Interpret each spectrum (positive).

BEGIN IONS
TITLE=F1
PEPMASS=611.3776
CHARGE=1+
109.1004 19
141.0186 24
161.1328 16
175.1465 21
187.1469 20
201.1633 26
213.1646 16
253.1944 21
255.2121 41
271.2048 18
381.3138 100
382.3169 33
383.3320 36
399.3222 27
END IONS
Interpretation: The ion is C33H55O10+. Likely class: Steroids and steroid derivatives. (p = 0.99). Eluted at 5.6 min.
Peak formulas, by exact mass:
  109.1004: C8H13+
  141.0186: C6H5O4+
  161.1328: C12H17+
  187.1469: C14H19+
  201.1633: C15H21+
  213.1646: C16H21+
  253.1944: C19H25+
  271.2048: C19H27O+
  381.3138: C27H41O+
  383.3320: C27H43O+

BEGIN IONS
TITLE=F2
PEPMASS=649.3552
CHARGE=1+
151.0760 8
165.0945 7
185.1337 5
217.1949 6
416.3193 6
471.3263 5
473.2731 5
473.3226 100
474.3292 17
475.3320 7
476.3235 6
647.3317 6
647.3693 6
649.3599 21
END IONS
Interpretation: The ion is C33H54NaO11+. (p = 0.93). Eluted at 5.6 min.
Peak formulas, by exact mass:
  151.0760: C9H11O2+
  217.1949: C16H25+
  471.3263: C24H48NaO7+
  473.3226: C27H46NaO5+
  474.3292: C27H47NaO5+•
  649.3599: precursor

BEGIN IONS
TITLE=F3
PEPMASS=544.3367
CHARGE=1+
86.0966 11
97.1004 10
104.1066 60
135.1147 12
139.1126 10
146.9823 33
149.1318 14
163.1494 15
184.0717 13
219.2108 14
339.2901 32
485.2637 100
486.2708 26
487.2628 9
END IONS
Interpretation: The ion is C26H52NNaO7P+. Likely class: Glycerophospholipids. (p = 1.00). Eluted at 6.8 min.
Peak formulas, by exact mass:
  86.0966: C5H12N+
  97.1004: C7H13+
  104.1066: C5H14NO+
  146.9823: C2H5NaO4P+
  149.1318: C11H17+
  219.2108: C16H27+
  339.2901: C21H39O3+
  485.2637: C23H43NaO7P+ loss of C3H9N

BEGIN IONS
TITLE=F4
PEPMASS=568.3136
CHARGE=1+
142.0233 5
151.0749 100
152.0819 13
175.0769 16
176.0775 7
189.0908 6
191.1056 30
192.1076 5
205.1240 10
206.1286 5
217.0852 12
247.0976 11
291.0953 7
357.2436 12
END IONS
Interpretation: Ion C29H46NO10+, likely [M+NH4]+ of C29H42O10; structure open. (p = 0.94). Eluted at 5.7 min.
Peak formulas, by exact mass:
  151.0749: C9H11O2+
  189.0908: C12H13O2+
  191.1056: C12H15O2+
  217.0852: C13H13O3+
  247.0976: C14H15O4+
  357.2436: C23H33O3+

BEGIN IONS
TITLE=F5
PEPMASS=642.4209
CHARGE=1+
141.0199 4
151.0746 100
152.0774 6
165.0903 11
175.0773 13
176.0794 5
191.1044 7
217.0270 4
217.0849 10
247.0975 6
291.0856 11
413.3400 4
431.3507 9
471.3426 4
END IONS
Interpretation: Ion C34H60NO10+, likely [M+NH4]+ of C34H56O10; structure open. Likely class: Prenol lipids. (p = 0.91). Eluted at 6.5 min.
Peak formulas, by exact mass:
  151.0746: C9H11O2+
  165.0903: C10H13O2+
  217.0849: C13H13O3+
  247.0975: C14H15O4+
  291.0856: C15H15O6+
  413.3400: C28H45O2+
  431.3507: C28H47O3+

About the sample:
Organism or sample type: Mus musculus
Instrument: maXis
Preparation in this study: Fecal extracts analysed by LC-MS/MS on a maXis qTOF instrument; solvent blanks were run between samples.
Sample: treatment: antibiotics (ampicillin, vancomycin, neomycin, metronidazole) and bile acid gavage; method: maXis qTOF, LC-MS/MS; time: week 2, t=0; material: feces
Study: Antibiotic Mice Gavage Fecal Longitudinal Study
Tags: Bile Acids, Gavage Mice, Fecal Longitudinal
